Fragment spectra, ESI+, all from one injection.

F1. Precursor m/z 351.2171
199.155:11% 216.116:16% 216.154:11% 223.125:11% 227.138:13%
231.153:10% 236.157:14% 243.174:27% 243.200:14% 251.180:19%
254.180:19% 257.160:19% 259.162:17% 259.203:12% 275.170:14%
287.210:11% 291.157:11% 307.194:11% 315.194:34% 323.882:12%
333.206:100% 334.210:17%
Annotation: The ion is C20H31O5+. (p = 0.98). Observed at 3.7 min.
Fragment ions: 243.174 C17H23O+ | 251.180 C19H23+ | 259.203 C18H27O+ loss of C2H4O4 | 291.157 C17H23O4+ loss of C3H8O | 315.194 C20H27O3+ loss of 2 H2O | 333.206 C20H29O4+ loss of H2O

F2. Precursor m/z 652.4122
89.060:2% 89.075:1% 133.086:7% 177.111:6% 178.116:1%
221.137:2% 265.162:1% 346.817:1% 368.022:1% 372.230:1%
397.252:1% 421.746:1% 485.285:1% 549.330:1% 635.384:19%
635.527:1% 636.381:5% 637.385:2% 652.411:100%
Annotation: The ion is C28H62NO15+. Likely class: Organooxygen compounds. (p = 0.98). Observed at 3.0 min.
Fragment ions: 89.060 C4H9O2+ | 133.086 C6H13O3+ | 177.111 C8H17O4+ | 221.137 C10H21O5+ | 635.384 C28H59O15+ loss of NH3 | 636.381 C27H58NO15+ loss of CH4 | 652.411 precursor

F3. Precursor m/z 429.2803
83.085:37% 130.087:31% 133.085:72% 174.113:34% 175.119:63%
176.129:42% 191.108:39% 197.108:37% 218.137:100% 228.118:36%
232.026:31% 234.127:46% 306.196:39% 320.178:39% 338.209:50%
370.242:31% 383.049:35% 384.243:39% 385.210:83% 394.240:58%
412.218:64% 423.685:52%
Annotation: The ion is C18H41N2O9+. This ion alone may not settle the call. (p = 0.97). Observed at 2.4 min.
Fragment ions: 83.085 C6H11+ | 130.087 C6H12NO2+ | 133.085 C6H13O3+ | 174.113 C8H16NO3+ | 176.129 C8H18NO3+ | 191.108 C12H15O2+ | 197.108 C13H13N2+ | 218.137 C10H20NO4+ | 234.127 C17H16N+ | 370.242 C16H36NO8+ loss of C2H5NO | 394.240 C18H36NO8+ loss of H2O + NH3

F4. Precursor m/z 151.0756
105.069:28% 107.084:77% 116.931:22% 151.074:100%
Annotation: Likely formula C9H10O2 ([M+H]+, ion C9H11O2+). (p = 0.94). Observed at 4.0 min.
Fragment ions: 105.069 C8H9+ loss of CH2O2 | 107.084 C8H11+ loss of CO2 | 151.074 precursor
Ranked candidates for C9H10O2 [M+H]+: Hydrocinnamic acid, O=C(O)CCc1ccccc1 30% | 3,5-dimethylbenzoic acid, Cc1cc(C)cc(C(=O)O)c1 11% | 2,4-dimethylbenzoic acid, Cc1ccc(C(=O)O)c(C)c1 6% | something else 53%

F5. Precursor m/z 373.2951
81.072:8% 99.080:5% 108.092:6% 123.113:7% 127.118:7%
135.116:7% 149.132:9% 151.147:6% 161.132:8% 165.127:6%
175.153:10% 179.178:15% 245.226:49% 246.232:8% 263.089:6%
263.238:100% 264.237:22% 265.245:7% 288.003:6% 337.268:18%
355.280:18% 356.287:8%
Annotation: The ion is C21H41O5+. (p = 0.96). Observed at 5.7 min.
Fragment ions: 99.080 C6H11O+ | 135.116 C10H15+ | 149.132 C11H17+ | 151.147 C11H19+ | 161.132 C12H17+ | 165.127 C11H17O+ | 179.178 C13H23+ | 245.226 C18H29+ | 263.238 C18H31O+ | 355.280 C21H39O4+ loss of H2O

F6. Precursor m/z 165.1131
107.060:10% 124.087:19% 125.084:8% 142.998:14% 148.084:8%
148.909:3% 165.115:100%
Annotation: The ion is C8H13N4+. (p = 1.00). Observed at 10.0 min.
Fragment ions: 107.060 C6H7N2+ loss of C2H6N2 | 124.087 C6H10N3+ loss of C2H3N | 125.084 C5H9N4+ loss of C3H4 | 165.115 precursor

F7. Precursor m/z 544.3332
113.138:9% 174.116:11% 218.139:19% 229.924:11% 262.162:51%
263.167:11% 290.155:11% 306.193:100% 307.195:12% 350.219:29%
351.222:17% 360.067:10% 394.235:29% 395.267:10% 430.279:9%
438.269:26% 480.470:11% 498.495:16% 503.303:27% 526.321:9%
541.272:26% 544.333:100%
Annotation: The ion is C24H50NO12+. This ion alone may not settle the call. (p = 0.97). Observed at 2.8 min.
Fragment ions: 218.139 C10H20NO4+ | 262.162 C12H24NO5+ | 290.155 C20H20NO+ | 306.193 C14H28NO6+ | 350.219 C16H32NO7+ | 430.279 C22H40NO7+ | 438.269 C20H40NO9+ | 503.303 C22H47O12+ loss of C2H3N | 526.321 C24H48NO11+ loss of H2O | 544.333 precursor

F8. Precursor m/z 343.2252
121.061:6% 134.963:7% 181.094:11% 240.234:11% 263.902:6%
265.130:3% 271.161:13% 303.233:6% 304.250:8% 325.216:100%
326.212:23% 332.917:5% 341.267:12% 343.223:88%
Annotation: The ion is C20H32NaO3+. This ion alone may not settle the call. (p = 0.96). Observed at 6.2 min.
Fragment ions: 121.061 C6H10NaO+ | 303.233 C20H31O2+ loss of HNaO | 325.216 C20H30NaO2+ loss of H2O | 343.223 precursor

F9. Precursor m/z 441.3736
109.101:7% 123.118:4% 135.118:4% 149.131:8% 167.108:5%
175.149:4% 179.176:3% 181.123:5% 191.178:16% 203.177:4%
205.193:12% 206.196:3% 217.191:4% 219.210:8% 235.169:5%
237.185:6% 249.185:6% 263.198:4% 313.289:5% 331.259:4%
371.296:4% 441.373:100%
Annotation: The ion is C30H49O2+. Possibly formed in the source. (p = 1.00). Observed at 7.6 min.
Fragment ions: 109.101 C8H13+ | 123.118 C9H15+ | 135.118 C10H15+ | 149.131 C11H17+ | 167.108 C10H15O2+ | 175.149 C13H19+ | 181.123 C11H17O2+ | 191.178 C14H23+ | 203.177 C15H23+ | 205.193 C15H25+ | 219.210 C16H27+ | 235.169 C15H23O2+ | 237.185 C15H25O2+ | 249.185 C16H25O2+ | 263.198 C17H27O2+ | 313.289 C23H37+ | 331.259 C22H35O2+ | 371.296 C25H39O2+ loss of C5H10 | 441.373 precursor

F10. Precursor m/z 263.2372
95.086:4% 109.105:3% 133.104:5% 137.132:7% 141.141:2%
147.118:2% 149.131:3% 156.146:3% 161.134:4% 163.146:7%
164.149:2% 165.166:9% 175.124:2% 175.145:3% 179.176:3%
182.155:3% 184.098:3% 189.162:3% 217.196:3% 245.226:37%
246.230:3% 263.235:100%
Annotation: The ion is C18H31O+. (p = 1.00). Observed at 6.1 min.
Fragment ions: 95.086 C7H11+ | 137.132 C10H17+ | 147.118 C11H15+ | 149.131 C11H17+ | 161.134 C12H17+ | 163.146 C12H19+ | 189.162 C14H21+ loss of C4H10O | 217.196 C16H25+ loss of C2H6O | 245.226 C18H29+ loss of H2O | 263.235 precursor

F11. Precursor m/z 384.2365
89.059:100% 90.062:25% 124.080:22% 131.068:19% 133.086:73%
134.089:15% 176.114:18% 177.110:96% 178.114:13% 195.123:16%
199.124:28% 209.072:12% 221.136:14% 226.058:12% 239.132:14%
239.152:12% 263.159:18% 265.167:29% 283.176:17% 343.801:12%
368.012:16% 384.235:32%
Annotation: Likely formula C18H35NO6 ([M+Na]+, ion C18H35NNaO6+). Likely class: Carboxylic acids and derivatives. This ion alone may not settle the call. (p = 0.92). Observed at 3.2 min.
Fragment ions: 89.059 C4H9O2+ | 133.086 C6H13O3+ | 177.110 C8H17O4+ | 195.123 C8H19O5+ | 221.136 C10H21O5+ | 263.159 C14H24NaO3+ | 384.235 precursor

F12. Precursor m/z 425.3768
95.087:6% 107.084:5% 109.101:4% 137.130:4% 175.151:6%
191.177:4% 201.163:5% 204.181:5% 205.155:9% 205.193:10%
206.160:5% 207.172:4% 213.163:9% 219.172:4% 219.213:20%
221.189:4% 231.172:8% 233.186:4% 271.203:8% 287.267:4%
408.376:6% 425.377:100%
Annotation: The ion is C30H49O+. (p = 0.98). Observed at 8.1 min.
Fragment ions: 95.087 C7H11+ | 107.084 C8H11+ | 109.101 C8H13+ | 137.130 C10H17+ | 191.177 C14H23+ | 201.163 C15H21+ | 205.193 C15H25+ | 207.172 C14H23O+ | 213.163 C16H21+ | 219.172 C15H23O+ | 219.213 C16H27+ | 221.189 C15H25O+ | 231.172 C16H23O+ | 271.203 C19H27O+ | 425.377 precursor

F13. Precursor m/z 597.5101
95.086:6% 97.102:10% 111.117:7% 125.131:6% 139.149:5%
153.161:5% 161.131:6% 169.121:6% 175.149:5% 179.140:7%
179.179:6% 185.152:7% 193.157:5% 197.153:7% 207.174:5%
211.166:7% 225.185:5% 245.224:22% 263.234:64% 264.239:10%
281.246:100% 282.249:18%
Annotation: The ion is C36H69O6+. Likely class: Fatty Acyls. (p = 0.99). Observed at 6.1 min.
Fragment ions: 95.086 C7H11+ | 97.102 C7H13+ | 111.117 C8H15+ | 125.131 C9H17+ | 139.149 C10H19+ | 161.131 C12H17+ | 169.121 C10H17O2+ | 175.149 C13H19+ | 179.179 C13H23+ | 185.152 C11H21O2+ | 193.157 C13H21O+ | 197.153 C12H21O2+ | 207.174 C14H23O+ | 225.185 C14H25O2+ | 245.224 C18H29+ | 263.234 C18H31O+ | 281.246 C18H33O2+

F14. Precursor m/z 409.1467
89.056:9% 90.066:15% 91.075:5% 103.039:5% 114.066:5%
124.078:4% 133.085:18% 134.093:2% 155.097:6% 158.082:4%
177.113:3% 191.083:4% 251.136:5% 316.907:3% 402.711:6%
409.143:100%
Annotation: Likely formula C18H26O9 ([M+Na]+, ion C18H26NaO9+). This ion alone may not settle the call. (p = 0.92). Observed at 3.2 min.
Fragment ions: 91.075 C4H11O2+ | 103.039 C4H7O3+ | 133.085 C6H13O3+ | 177.113 C8H17O4+ | 409.143 precursor

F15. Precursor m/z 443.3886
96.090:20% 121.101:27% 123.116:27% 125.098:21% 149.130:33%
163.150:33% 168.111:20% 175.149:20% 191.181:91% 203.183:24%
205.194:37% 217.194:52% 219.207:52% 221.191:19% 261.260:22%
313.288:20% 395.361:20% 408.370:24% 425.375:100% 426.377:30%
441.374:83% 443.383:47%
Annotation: The ion is C30H51O2+. (p = 0.99). Observed at 7.5 min.
Fragment ions: 121.101 C9H13+ | 123.116 C9H15+ | 125.098 C8H13O+ | 175.149 C13H19+ | 191.181 C14H23+ | 205.194 C15H25+ | 217.194 C16H25+ | 221.191 C15H25O+ | 261.260 C19H33+ | 313.288 C23H37+ | 425.375 C30H49O+ loss of H2O | 443.383 precursor

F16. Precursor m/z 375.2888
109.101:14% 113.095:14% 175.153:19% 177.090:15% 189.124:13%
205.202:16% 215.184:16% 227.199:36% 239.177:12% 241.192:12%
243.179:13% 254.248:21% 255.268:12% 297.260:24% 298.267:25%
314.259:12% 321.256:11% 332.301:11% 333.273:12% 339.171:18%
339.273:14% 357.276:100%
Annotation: The ion is C24H39O3+. (p = 0.93). Observed at 6.3 min.
Fragment ions: 109.101 C8H13+ | 113.095 C7H13O+ | 177.090 C11H13O2+ | 227.199 C14H27O2+ | 241.192 C18H25+ | 255.268 C17H35O+ | 297.260 C22H33+ loss of C2H6O3 | 321.256 C24H33+ loss of 3 H2O | 357.276 C24H37O2+ loss of H2O

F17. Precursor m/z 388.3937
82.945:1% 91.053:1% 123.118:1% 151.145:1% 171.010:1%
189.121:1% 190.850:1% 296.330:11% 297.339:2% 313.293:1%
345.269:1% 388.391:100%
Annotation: N-Benzyldimethylstearyl ammonium, CCCCCCCCCCCCCCCCCC[N+](C)(C)Cc1ccccc1 or a close isomer (C27H50N, [M]+). (p = 0.92). Observed at 7.7 min.
Fragment ions: 91.053 C7H7+ | 123.118 C9H15+ | 296.330 C20H42N+ loss of C7H8 | 388.391 precursor
Ranked candidates for C27H50N [M]+: N-Benzyldimethylstearyl ammonium, CCCCCCCCCCCCCCCCCC[N+](C)(C)Cc1ccccc1 92% | something else 8%

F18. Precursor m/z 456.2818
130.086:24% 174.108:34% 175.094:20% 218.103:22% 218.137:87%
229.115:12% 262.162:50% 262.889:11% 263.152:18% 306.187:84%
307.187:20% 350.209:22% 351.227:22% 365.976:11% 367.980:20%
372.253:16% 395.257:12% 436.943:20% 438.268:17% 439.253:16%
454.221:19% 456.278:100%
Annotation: The ion is C20H42NO10+. This ion alone may not settle the call. (p = 0.92). Observed at 2.6 min.
Fragment ions: 130.086 C6H12NO2+ | 218.103 C9H16NO5+ | 218.137 C10H20NO4+ | 262.162 C12H24NO5+ | 263.152 C12H23O6+ | 306.187 C14H28NO6+ | 307.187 C18H27O4+ | 438.268 C20H40NO9+ loss of H2O | 439.253 C20H39O10+ loss of NH3 | 456.278 precursor

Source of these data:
Organism: Homo sapiens
Acquired on: maXis
Preparation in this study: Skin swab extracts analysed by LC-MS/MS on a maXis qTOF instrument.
This injection: material: skin swab extract
Data set: skin swabs
Repository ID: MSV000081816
